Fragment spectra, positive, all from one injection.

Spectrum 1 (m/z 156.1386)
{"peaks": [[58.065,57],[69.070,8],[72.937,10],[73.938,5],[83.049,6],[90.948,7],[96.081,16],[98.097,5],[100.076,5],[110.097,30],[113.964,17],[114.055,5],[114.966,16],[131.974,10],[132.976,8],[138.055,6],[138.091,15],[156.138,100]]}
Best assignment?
Composition C9H18NO+; not identified further. May be an in-source fragment. tR 65 s.
Annotated peaks: m/z 58.065 C3H8N+; m/z 69.070 C5H9+; m/z 83.049 C5H7O+; m/z 96.081 C6H10N+; m/z 98.097 C6H12N+; m/z 100.076 C5H10NO+; m/z 110.097 C7H12N+; m/z 156.138 C9H18NO+ precursor

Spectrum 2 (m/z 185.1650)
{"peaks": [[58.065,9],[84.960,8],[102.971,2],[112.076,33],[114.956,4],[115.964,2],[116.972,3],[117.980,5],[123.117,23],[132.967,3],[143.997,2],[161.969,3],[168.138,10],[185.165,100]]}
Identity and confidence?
Composition C10H21N2O+; not identified further. tR 65 s.
Annotated peaks: m/z 58.065 C3H8N+; m/z 112.076 C6H10NO+; m/z 123.117 C9H15+; m/z 168.138 C10H18NO+; m/z 185.165 C10H21N2O+ precursor

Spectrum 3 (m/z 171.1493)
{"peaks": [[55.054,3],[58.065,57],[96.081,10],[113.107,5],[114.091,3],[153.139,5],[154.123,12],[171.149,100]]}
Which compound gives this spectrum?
Ion C9H19N2O+, likely [M+H]+ of C9H18N2O; structure open. tR 96 s.
Annotated peaks: m/z 55.054 C4H7+; m/z 58.065 C3H8N+; m/z 96.081 C6H10N+; m/z 113.107 C6H13N2+; m/z 114.091 C6H12NO+; m/z 153.139 C9H17N2+; m/z 154.123 C9H16NO+; m/z 171.149 C9H19N2O+ precursor
Possible structures for C9H18N2O [M+H]+ (probability): CC1(C)CC(=NO)CC(C)(C)N1: 38%; other: 62%

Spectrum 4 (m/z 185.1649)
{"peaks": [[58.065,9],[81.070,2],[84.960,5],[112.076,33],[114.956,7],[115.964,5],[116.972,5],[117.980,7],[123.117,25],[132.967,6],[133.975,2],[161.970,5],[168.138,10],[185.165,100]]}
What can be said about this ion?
Composition C10H21N2O+; not identified further. tR 98 s.
Annotated peaks: m/z 58.065 C3H8N+; m/z 81.070 C6H9+; m/z 112.076 C6H10NO+; m/z 123.117 C9H15+; m/z 168.138 C10H18NO+; m/z 185.165 C10H21N2O+ precursor

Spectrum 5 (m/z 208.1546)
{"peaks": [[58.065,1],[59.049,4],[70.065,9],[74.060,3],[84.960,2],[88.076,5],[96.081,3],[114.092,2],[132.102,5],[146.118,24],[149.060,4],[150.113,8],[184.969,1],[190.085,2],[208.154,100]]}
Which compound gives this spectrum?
Composition C9H22NO4+; not identified further. tR 109 s.
Annotated peaks: m/z 58.065 C3H8N+; m/z 59.049 C3H7O+; m/z 70.065 C4H8N+; m/z 74.060 C3H8NO+; m/z 88.076 C4H10NO+; m/z 96.081 C6H10N+; m/z 114.092 C6H12NO+; m/z 132.102 C6H14NO2+; m/z 146.118 C7H16NO2+; m/z 150.113 C6H16NO3+; m/z 208.154 C9H22NO4+ precursor
Possible structures for C9H22NO4 [M]+ (probability): tris(2-hydroxyethyl)-(2-hydroxypropyl)azanium, CC(O)C[N+](CCO)(CCO)CCO: 19%; other: 81%

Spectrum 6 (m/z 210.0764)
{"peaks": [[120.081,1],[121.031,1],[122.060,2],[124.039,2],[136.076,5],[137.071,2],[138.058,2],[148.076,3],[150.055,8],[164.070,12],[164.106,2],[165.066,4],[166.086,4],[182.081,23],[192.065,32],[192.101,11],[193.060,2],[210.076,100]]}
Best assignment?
Ion C10H12NO4+, likely [M+H]+ of C10H11NO4; structure open. tR 126 s.
Annotated peaks: m/z 120.081 C8H10N+; m/z 122.060 C7H8NO+; m/z 124.039 C6H6NO2+; m/z 136.076 C8H10NO+; m/z 148.076 C9H10NO+; m/z 150.055 C8H8NO2+; m/z 164.070 C9H10NO2+; m/z 166.086 C9H12NO2+; m/z 182.081 C9H12NO3+; m/z 192.065 C10H10NO3+; m/z 210.076 C10H12NO4+ precursor

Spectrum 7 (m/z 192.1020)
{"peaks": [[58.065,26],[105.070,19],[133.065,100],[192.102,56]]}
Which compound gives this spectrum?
Composition C11H14NO2+; not identified further. tR 126 s.
Annotated peaks: m/z 58.065 C3H8N+; m/z 105.070 C8H9+; m/z 133.065 C9H9O+; m/z 192.102 C11H14NO2+ precursor

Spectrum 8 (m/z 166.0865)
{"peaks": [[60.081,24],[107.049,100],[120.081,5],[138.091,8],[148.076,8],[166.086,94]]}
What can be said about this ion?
Composition C9H12NO2+; not identified further. tR 127 s.
Annotated peaks: m/z 107.049 C7H7O+; m/z 120.081 C8H10N+; m/z 138.091 C8H12NO+; m/z 148.076 C9H10NO+; m/z 166.086 C9H12NO2+ precursor

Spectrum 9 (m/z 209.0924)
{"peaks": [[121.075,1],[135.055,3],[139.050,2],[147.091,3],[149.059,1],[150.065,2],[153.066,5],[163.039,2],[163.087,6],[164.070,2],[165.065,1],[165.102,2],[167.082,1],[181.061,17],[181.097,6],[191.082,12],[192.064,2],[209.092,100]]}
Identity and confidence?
Ion C10H13N2O3+, likely [M+H]+ of C10H12N2O3; structure open. tR 128 s.
Annotated peaks: m/z 121.075 C7H9N2+; m/z 135.055 C7H7N2O+; m/z 139.050 C6H7N2O2+; m/z 147.091 C9H11N2+; m/z 149.059 C9H9O2+; m/z 153.066 C7H9N2O2+; m/z 163.039 C9H7O3+; m/z 163.087 C9H11N2O+; m/z 164.070 C9H10NO2+; m/z 165.065 C8H9N2O2+; m/z 165.102 C9H13N2O+; m/z 167.082 C8H11N2O2+; m/z 181.061 C8H9N2O3+; m/z 181.097 C9H13N2O2+; m/z 191.082 C10H11N2O2+; m/z 192.064 C10H10NO3+; m/z 209.092 C10H13N2O3+ precursor

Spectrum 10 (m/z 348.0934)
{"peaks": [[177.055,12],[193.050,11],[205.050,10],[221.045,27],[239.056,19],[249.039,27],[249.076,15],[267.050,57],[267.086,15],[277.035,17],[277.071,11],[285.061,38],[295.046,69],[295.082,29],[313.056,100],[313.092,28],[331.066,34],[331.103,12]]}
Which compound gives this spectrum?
Ion C13H18NO10+, likely [M+NH4]+ of C13H14O10; structure open. Class: Carboxylic acids and derivatives. tR 129 s.
Annotated peaks: m/z 177.055 C10H9O3+; m/z 193.050 C10H9O4+; m/z 205.050 C11H9O4+; m/z 221.045 C11H9O5+; m/z 239.056 C11H11O6+; m/z 249.039 C12H9O6+; m/z 267.050 C12H11O7+; m/z 277.035 C13H9O7+; m/z 285.061 C12H13O8+; m/z 295.046 C13H11O8+; m/z 313.056 C13H13O9+; m/z 331.066 C13H15O10+

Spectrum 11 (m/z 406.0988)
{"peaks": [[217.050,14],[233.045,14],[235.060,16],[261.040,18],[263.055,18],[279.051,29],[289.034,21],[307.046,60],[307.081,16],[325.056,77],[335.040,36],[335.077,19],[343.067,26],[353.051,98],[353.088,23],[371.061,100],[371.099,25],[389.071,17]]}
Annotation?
Ion C15H20NO12+, likely [M+NH4]+ of C15H16O12; structure open. Class: Carboxylic acids and derivatives. tR 130 s.
Annotated peaks: m/z 217.050 C12H9O4+; m/z 233.045 C12H9O5+; m/z 235.060 C12H11O5+; m/z 261.040 C13H9O6+; m/z 263.055 C13H11O6+; m/z 279.051 C13H11O7+; m/z 289.034 C14H9O7+; m/z 307.046 C14H11O8+; m/z 325.056 C14H13O9+; m/z 335.040 C15H11O9+; m/z 343.067 C14H15O10+; m/z 353.051 C15H13O10+; m/z 371.061 C15H15O11+; m/z 389.071 C15H17O12+

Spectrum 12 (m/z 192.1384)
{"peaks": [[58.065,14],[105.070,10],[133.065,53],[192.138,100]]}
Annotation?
Composition C12H18NO+; not identified further. tR 130 s.
Annotated peaks: m/z 58.065 C3H8N+; m/z 105.070 C8H9+; m/z 133.065 C9H9O+; m/z 192.138 C12H18NO+ precursor
Possible structures for C12H18NO [M]+ (probability): (4-acetylphenyl)methyl-trimethylazanium, CC(=O)c1ccc(C[N+](C)(C)C)cc1: 30%; other: 70%

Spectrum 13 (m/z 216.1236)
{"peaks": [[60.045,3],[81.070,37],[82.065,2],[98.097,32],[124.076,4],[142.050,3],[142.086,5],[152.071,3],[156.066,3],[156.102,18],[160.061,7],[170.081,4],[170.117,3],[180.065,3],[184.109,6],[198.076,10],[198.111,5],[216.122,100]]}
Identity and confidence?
Ion C10H18NO4+, likely [M+H]+ of C10H17NO4; structure open. tR 136 s.
Annotated peaks: m/z 60.045 C2H6NO+; m/z 81.070 C6H9+; m/z 82.065 C5H8N+; m/z 98.097 C6H12N+; m/z 124.076 C7H10NO+; m/z 142.050 C6H8NO3+; m/z 142.086 C7H12NO2+; m/z 152.071 C8H10NO2+; m/z 156.066 C7H10NO3+; m/z 156.102 C8H14NO2+; m/z 160.061 C6H10NO4+; m/z 170.081 C8H12NO3+; m/z 170.117 C9H16NO2+; m/z 198.111 C10H16NO3+; m/z 216.122 C10H18NO4+ precursor

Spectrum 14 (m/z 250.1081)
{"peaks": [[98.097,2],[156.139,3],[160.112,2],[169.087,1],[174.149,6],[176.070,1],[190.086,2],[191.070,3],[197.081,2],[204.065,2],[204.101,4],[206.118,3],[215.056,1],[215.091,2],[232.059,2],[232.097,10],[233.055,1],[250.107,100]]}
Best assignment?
Composition C13H16NO4+; not identified further. tR 137 s.
Annotated peaks: m/z 98.097 C6H12N+; m/z 160.112 C11H14N+; m/z 169.087 C9H13O3+; m/z 176.070 C10H10NO2+; m/z 190.086 C11H12NO2+; m/z 191.070 C11H11O3+; m/z 197.081 C10H13O4+; m/z 204.065 C11H10NO3+; m/z 204.101 C12H14NO2+; m/z 206.118 C12H16NO2+; m/z 232.097 C13H14NO3+; m/z 250.107 C13H16NO4+ precursor

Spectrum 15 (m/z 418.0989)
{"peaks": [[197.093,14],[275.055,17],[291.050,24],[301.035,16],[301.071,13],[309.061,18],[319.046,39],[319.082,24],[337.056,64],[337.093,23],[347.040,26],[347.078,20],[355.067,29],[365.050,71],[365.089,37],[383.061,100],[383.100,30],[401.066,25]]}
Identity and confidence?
Ion C16H20NO12+, likely [M+NH4]+ of C16H16O12; structure open. tR 137 s.
Annotated peaks: m/z 275.055 C14H11O6+; m/z 291.050 C14H11O7+; m/z 301.035 C15H9O7+; m/z 309.061 C14H13O8+; m/z 319.046 C15H11O8+; m/z 337.056 C15H13O9+; m/z 347.040 C16H11O9+; m/z 355.067 C15H15O10+; m/z 365.050 C16H13O10+; m/z 383.061 C16H15O11+

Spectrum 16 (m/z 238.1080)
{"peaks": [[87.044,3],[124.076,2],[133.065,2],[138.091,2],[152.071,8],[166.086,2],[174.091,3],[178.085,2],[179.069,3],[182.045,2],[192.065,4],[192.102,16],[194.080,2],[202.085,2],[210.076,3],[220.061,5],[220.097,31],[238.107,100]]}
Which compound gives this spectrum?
Composition C12H16NO4+; not identified further. tR 137 s.
Annotated peaks: m/z 87.044 C4H7O2+; m/z 124.076 C7H10NO+; m/z 133.065 C9H9O+; m/z 138.091 C8H12NO+; m/z 152.071 C8H10NO2+; m/z 166.086 C9H12NO2+; m/z 174.091 C11H12NO+; m/z 179.069 C10H11O3+; m/z 182.045 C8H8NO4+; m/z 192.065 C10H10NO3+; m/z 192.102 C11H14NO2+; m/z 202.085 C12H12NO2+; m/z 210.076 C10H12NO4+; m/z 220.097 C12H14NO3+; m/z 238.107 C12H16NO4+ precursor

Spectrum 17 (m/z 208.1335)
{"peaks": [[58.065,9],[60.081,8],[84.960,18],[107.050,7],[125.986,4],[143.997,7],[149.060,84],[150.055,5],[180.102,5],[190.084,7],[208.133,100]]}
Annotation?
Composition C12H18NO2+; not identified further. tR 139 s.
Annotated peaks: m/z 58.065 C3H8N+; m/z 60.081 C3H10N+; m/z 107.050 C7H7O+; m/z 149.060 C9H9O2+; m/z 150.055 C8H8NO2+; m/z 180.102 C10H14NO2+; m/z 208.133 C12H18NO2+ precursor

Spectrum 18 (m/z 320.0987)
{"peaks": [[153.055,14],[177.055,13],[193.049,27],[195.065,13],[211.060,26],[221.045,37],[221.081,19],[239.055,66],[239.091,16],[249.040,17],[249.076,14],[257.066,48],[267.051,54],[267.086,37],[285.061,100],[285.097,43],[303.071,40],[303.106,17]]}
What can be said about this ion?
Ion C12H18NO9+, likely [M+NH4]+ of C12H14O9; structure open. tR 140 s.
Annotated peaks: m/z 153.055 C8H9O3+; m/z 177.055 C10H9O3+; m/z 193.049 C10H9O4+; m/z 195.065 C10H11O4+; m/z 211.060 C10H11O5+; m/z 221.045 C11H9O5+; m/z 239.055 C11H11O6+; m/z 249.040 C12H9O6+; m/z 257.066 C11H13O7+; m/z 267.051 C12H11O7+; m/z 285.061 C12H13O8+; m/z 303.071 C12H15O9+

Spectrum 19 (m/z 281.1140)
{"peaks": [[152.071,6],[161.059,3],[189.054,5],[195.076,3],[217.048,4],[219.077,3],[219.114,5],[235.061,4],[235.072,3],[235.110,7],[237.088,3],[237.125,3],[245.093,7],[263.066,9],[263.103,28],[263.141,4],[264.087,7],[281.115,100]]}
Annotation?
Composition C13H17N2O5+; not identified further. tR 140 s.
Annotated peaks: m/z 152.071 C8H10NO2+; m/z 161.059 C10H9O2+; m/z 189.054 C11H9O3+; m/z 195.076 C9H11N2O3+; m/z 219.077 C11H11N2O3+; m/z 219.114 C12H15N2O2+; m/z 235.061 C12H11O5+; m/z 235.072 C11H11N2O4+; m/z 235.110 C12H15N2O3+; m/z 237.088 C11H13N2O4+; m/z 237.125 C12H17N2O3+; m/z 245.093 C13H13N2O3+; m/z 263.103 C13H15N2O4+; m/z 264.087 C13H14NO5+; m/z 281.115 C13H17N2O5+ precursor

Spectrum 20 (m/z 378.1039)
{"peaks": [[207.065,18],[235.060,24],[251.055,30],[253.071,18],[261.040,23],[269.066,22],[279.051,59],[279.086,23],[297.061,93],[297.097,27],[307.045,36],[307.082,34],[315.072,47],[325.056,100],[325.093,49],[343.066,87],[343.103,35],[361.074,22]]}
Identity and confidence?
Ion C14H20NO11+, likely [M+NH4]+ of C14H16O11; structure open. tR 142 s.
Annotated peaks: m/z 207.065 C11H11O4+; m/z 235.060 C12H11O5+; m/z 251.055 C12H11O6+; m/z 253.071 C12H13O6+; m/z 261.040 C13H9O6+; m/z 269.066 C12H13O7+; m/z 279.051 C13H11O7+; m/z 297.061 C13H13O8+; m/z 307.045 C14H11O8+; m/z 315.072 C13H15O9+; m/z 325.056 C14H13O9+; m/z 343.066 C14H15O10+

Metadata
Study organism: Cyanobacteria
Acquired on: Q Exactive
Preparation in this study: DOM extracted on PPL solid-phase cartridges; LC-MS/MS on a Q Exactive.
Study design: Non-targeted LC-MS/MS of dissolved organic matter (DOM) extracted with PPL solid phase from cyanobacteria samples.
Material: dissolved organic matter PPL extract
Extract: PPL solid phase extraction
Data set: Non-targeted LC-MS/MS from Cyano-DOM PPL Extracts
